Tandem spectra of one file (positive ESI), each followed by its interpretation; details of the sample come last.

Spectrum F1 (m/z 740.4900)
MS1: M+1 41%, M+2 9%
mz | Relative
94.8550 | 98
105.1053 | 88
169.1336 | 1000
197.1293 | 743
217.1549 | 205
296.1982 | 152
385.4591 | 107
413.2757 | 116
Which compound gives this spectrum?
No annotation. It comes off at 2.6 min. CE 50.

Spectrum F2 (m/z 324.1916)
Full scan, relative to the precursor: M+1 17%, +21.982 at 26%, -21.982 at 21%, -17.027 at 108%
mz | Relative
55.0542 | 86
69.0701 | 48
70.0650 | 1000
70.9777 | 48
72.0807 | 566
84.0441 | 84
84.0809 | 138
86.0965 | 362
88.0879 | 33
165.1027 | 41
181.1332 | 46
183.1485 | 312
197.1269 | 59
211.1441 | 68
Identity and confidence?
Ion formula probably C16H26N3O4+. Confidence 0.53. It comes off at 1.7 min. CE 50.
Peaks:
  55.0542 C4H7+
  69.0701 C5H9+
  70.0650 C4H8N+
  72.0807 C4H10N+
  84.0441 C4H6NO+
  84.0809 C5H10N+
  86.0965 C5H12N+
  165.1027 C9H13N2O+
  181.1332 C10H17N2O+
  183.1485 C10H19N2O+
  211.1441 C11H19N2O2+

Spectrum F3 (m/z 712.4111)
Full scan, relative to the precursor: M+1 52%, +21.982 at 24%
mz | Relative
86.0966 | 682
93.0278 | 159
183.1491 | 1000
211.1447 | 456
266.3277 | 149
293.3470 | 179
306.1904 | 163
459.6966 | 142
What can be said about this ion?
Unassigned. It comes off at 2.2 min. CE 50.

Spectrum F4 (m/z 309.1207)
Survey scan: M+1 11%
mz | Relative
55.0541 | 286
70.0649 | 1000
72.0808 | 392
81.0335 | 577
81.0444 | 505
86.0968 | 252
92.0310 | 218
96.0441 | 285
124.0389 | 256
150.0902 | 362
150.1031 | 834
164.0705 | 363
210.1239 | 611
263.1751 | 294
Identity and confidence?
Ion C13H22KN2O4+, likely [M+K]+ of C13H22N2O4; structure open. Class: Carboxylic acids and derivatives. Another ion of the same compound would help confirm this. Confidence 0.92. It comes off at 1.7 min. CE 50.
Peaks:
  55.0541 C4H7+
  70.0649 C4H8N+
  72.0808 C4H10N+
  81.0335 C5H5O+
  81.0444 C4H5N2+
  86.0968 C5H12N+
  96.0441 C5H6NO+
  124.0389 C6H6NO2+
  150.1031 C10H14O+•
  164.0705 C9H10NO2+
  210.1239 C12H18O3+•

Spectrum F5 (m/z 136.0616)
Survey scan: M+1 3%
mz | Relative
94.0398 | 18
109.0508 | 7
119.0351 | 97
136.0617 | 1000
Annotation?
The ion is C5H6N5+. Confidence 1.00. It comes off at 2.3 min. CE 50.
Peaks:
  94.0398 C4H4N3+ (CH2N2 lost)
  109.0508 C4H5N4+ (HCN lost)
  119.0351 C5H3N4+ (NH3 lost)
  136.0617 C5H6N5+ precursor

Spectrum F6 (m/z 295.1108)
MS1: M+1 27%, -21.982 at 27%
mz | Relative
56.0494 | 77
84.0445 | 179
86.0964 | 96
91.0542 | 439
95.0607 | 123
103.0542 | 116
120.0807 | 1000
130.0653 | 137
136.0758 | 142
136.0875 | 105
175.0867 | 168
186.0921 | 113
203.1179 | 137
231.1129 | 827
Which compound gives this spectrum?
Ion C14H19N2O3S+, likely [M+H]+ of C14H18N2O3S; structure open. Class: Carboxylic acids and derivatives. Confidence 0.95. It comes off at 1.7 min. CE 50.
Peaks:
  56.0494 C3H6N+
  84.0445 C4H6NO+
  86.0964 C5H12N+
  91.0542 C7H7+
  95.0607 C5H7N2+
  103.0542 C8H7+
  120.0807 C8H10N+
  130.0653 C9H8N+
  136.0758 C8H10NO+
  136.0875 C9H12O+•
  175.0867 C10H11N2O+
  186.0921 C12H12NO+
  203.1179 C12H15N2O+ (C2H4O2S lost)
  231.1129 C13H15N2O2+ (CH4OS lost)

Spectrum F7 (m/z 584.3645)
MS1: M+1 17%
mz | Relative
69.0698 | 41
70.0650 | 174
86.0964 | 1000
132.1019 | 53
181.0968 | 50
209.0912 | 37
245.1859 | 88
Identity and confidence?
Ion formula probably C28H50N5O8+. Confidence 0.59. It comes off at 1.9 min. CE 50.
Peaks:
  69.0698 C5H9+
  70.0650 C4H8N+
  86.0964 C5H12N+
  132.1019 C6H14NO2+
  181.0968 C9H13N2O2+
  245.1859 C12H25N2O3+

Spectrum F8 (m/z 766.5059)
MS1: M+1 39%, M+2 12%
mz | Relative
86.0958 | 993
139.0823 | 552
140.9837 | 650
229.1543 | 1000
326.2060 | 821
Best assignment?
No annotation. It comes off at 2.8 min. CE 50.

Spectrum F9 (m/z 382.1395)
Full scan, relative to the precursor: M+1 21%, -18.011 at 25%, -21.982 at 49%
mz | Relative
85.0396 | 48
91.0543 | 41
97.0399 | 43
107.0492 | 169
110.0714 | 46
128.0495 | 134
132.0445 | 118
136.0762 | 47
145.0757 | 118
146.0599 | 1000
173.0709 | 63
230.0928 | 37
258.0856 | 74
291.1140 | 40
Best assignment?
Ion C20H20N3O5+, likely [M+H]+ of C20H19N3O5; structure open. Confidence 0.86. It comes off at 1.8 min. CE 50.
Chance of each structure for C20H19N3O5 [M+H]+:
  O=C1NC(Cc2ccc(O)cc2)C(=O)N2OC3Nc4ccccc4C3(O)CC12 (in silico): 9%
  O=C1NC(CC2(O)C(=O)Nc3ccccc32)C(=O)NC1Cc1ccc(O)cc1 (in silico): 3%
  something else: 88%
Peaks:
  85.0396 C3H5N2O+
  91.0543 C7H7+
  97.0399 C4H5N2O+
  107.0492 C7H7O+
  110.0714 C5H8N3+
  128.0495 C9H6N+
  132.0445 C8H6NO+
  136.0762 C8H10NO+
  145.0757 C9H9N2+
  146.0599 C9H8NO+
  173.0709 C10H9N2O+

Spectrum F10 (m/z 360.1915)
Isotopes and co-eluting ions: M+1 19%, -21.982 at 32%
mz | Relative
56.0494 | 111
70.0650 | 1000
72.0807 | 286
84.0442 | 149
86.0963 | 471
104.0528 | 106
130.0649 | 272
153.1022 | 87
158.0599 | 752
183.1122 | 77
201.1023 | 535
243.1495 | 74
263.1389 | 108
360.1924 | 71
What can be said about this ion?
Ion C19H26N3O4+, likely [M+H]+ of C19H25N3O4; structure open. Confidence 0.79. It comes off at 1.7 min. CE 50.
Peaks:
  56.0494 C3H6N+
  70.0650 C4H8N+
  72.0807 C4H10N+
  84.0442 C4H6NO+
  86.0963 C5H12N+
  130.0649 C9H8N+
  153.1022 C8H13N2O+
  158.0599 C10H8NO+
  183.1122 C9H15N2O2+
  201.1023 C12H13N2O+
  243.1495 C15H19N2O+
  263.1389 C14H19N2O3+ (C5H7NO lost)
  360.1924 C19H26N3O4+ precursor

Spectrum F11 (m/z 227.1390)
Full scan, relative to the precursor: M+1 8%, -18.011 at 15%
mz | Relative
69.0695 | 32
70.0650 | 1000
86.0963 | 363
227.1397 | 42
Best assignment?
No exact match. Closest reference: Pro-ile, CCC(C)C(NC(=O)C1CCCN1)C(=O)O ([M+H]+ 229.1547), shifted by -2.0157 (-H2). Formula C11H18N2O3, [M+H]+. The formula is firmer than the structure. It comes off at 2.6 min. CE 50.
Peaks:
  69.0695 C5H9+
  70.0650 C4H8N+
  86.0963 C5H12N+
  227.1397 C11H19N2O3+ precursor

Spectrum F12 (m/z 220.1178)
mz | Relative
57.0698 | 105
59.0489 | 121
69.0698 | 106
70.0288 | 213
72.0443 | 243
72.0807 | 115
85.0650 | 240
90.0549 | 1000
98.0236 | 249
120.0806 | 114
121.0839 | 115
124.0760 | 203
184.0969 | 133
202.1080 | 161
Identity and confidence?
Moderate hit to pantothenic acid, CC(C)(CO)C(O)C(=O)NCCC(=O)O; C9H17NO5 as [M+H]+. The formula is firmer than the structure. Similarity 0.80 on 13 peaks. It comes off at 1.8 min. CE 50.
Peaks:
  57.0698 C4H9+
  59.0489 C3H7O+
  69.0698 C5H9+
  70.0288 C3H4NO+
  72.0443 C3H6NO+
  85.0650 C5H9O+
  90.0549 C3H8NO2+
  98.0236 C4H4NO2+
  124.0760 C7H10NO+ (C2H8O4 lost)
  184.0969 C9H14NO3+ (2 H2O lost)
  202.1080 C9H16NO4+ (H2O lost)

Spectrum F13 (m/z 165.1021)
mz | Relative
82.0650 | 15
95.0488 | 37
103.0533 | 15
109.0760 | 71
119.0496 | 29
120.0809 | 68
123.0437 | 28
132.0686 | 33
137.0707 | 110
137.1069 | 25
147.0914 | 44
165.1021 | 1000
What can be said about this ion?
Ion C9H13N2O+, likely [M+H]+ of C9H12N2O; structure open. Confidence 0.84. It comes off at 2.1 min. CE 50.
Peaks:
  82.0650 C5H8N+ (C4H5NO lost)
  95.0488 C6H7O+ (C3H6N2 lost)
  103.0533 C8H7+ (CH6N2O lost)
  109.0760 C6H9N2+ (C3H4O lost)
  119.0496 C8H7O+ (CH6N2 lost)
  120.0809 C8H10N+ (CH3NO lost)
  132.0686 C8H8N2+•
  137.0707 C7H9N2O+ (C2H4 lost)
  137.1069 C8H13N2+ (CO lost)
  147.0914 C9H11N2+ (H2O lost)
  165.1021 C9H13N2O+ precursor

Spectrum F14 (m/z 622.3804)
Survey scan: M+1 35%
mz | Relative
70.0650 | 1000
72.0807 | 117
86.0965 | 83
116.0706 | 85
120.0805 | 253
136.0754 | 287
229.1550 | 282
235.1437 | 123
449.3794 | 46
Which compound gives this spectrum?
C31H52N5O8+ fits the precursor and fragments; [M+H]+ of C31H51N5O8. Structure not assigned. It comes off at 3.0 min. CE 50.
Peaks:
  70.0650 C4H8N+
  72.0807 C4H10N+
  86.0965 C5H12N+
  116.0706 C5H10NO2+
  120.0805 C8H10N+
  136.0754 C8H10NO+
  229.1550 C11H21N2O3+
  235.1437 C13H19N2O2+

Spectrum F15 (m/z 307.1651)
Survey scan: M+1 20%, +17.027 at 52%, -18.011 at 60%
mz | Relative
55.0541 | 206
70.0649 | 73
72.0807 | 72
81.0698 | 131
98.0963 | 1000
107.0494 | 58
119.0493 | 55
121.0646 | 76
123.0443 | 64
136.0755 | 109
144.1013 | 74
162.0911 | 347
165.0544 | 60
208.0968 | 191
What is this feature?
Ion C16H23N2O4+, likely [M+H]+ of C16H22N2O4; structure open. Class: Carboxylic acids and derivatives. Confidence 0.93. It comes off at 1.7 min. CE 50.
Peaks:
  55.0541 C4H7+
  70.0649 C4H8N+
  72.0807 C4H10N+
  81.0698 C6H9+
  98.0963 C6H12N+
  107.0494 C7H7O+
  119.0493 C8H7O+
  121.0646 C8H9O+
  123.0443 C7H7O2+
  136.0755 C8H10NO+
  144.1013 C7H14NO2+
  162.0911 C10H12NO+
  165.0544 C9H9O3+
  208.0968 C11H14NO3+ (C5H9NO lost)

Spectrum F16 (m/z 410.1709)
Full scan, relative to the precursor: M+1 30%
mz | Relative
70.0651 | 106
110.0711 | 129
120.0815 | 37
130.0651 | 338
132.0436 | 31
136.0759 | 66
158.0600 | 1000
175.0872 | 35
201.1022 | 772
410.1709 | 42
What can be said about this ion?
Ion C22H24N3O5+, likely [M+H]+ of C22H23N3O5; structure open. Confidence 0.75. It comes off at 2.3 min. CE 50.
Peaks:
  70.0651 C4H8N+
  110.0711 C5H8N3+
  130.0651 C9H8N+
  136.0759 C8H10NO+
  158.0600 C10H8NO+
  201.1022 C12H13N2O+
  410.1709 C22H24N3O5+ precursor

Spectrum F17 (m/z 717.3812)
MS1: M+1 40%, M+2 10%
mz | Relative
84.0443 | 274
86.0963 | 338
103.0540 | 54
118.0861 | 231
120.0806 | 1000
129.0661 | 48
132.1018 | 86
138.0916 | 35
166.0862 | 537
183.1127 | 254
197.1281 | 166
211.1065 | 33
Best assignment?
Formula C34H47F3N10O4 ([M+H]+), rings plus double bonds: 15. No structure assigned. It comes off at 1.7 min. CE 50.
Peaks:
  84.0443 C4H6NO+
  86.0963 C5H12N+
  103.0540 C8H7+
  118.0861 C5H12NO2+
  120.0806 C8H10N+
  129.0661 C5H9N2O2+
  132.1018 C6H14NO2+
  166.0862 C9H12NO2+
  183.1127 C9H15N2O2+
  197.1281 C10H17N2O2+

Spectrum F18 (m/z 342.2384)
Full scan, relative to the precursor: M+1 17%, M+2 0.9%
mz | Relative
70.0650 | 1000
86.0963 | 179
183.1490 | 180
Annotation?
The ion is C17H32N3O4+. Class: Carboxylic acids and derivatives. Confidence 1.00. It comes off at 2.2 min. CE 50.
Peaks:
  70.0650 C4H8N+
  86.0963 C5H12N+
  183.1490 C10H19N2O+

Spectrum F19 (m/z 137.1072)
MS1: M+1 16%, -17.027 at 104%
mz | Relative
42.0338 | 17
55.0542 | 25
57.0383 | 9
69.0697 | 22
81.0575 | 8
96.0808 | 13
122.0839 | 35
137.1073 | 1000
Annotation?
The ion is C8H13N2+. Class: Diazines. Confidence 1.00. It comes off at 1.9 min. CE 50.
Peaks:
  42.0338 C2H4N+ (C6H9N lost)
  55.0542 C4H7+ (C4H6N2 lost)
  69.0697 C5H9+ (C3H4N2 lost)
  96.0808 C6H10N+ (C2H3N lost)
  122.0839 C7H10N2+•
  137.1073 C8H13N2+ precursor

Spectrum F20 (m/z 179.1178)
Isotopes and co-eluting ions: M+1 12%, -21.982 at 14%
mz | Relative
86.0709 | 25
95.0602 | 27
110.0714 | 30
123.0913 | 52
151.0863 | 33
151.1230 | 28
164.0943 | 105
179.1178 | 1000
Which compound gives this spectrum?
The ion is C10H15N2O+. Confidence 1.00. It comes off at 1.9 min. CE 50.
Peaks:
  95.0602 C5H7N2+ (C5H8O lost)
  123.0913 C7H11N2+ (C3H4O lost)
  151.0863 C8H11N2O+ (C2H4 lost)
  151.1230 C9H15N2+ (CO lost)
  164.0943 C9H12N2O+•
  179.1178 C10H15N2O+ precursor

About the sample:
Sample origin: Escherichia coli
Mass spectrometer: Thermo Orbitrap Exploris 240
Sample: treatment: untreated growth control; material: culture supernatant; time: 0 h; strain: clinical isolate
Study: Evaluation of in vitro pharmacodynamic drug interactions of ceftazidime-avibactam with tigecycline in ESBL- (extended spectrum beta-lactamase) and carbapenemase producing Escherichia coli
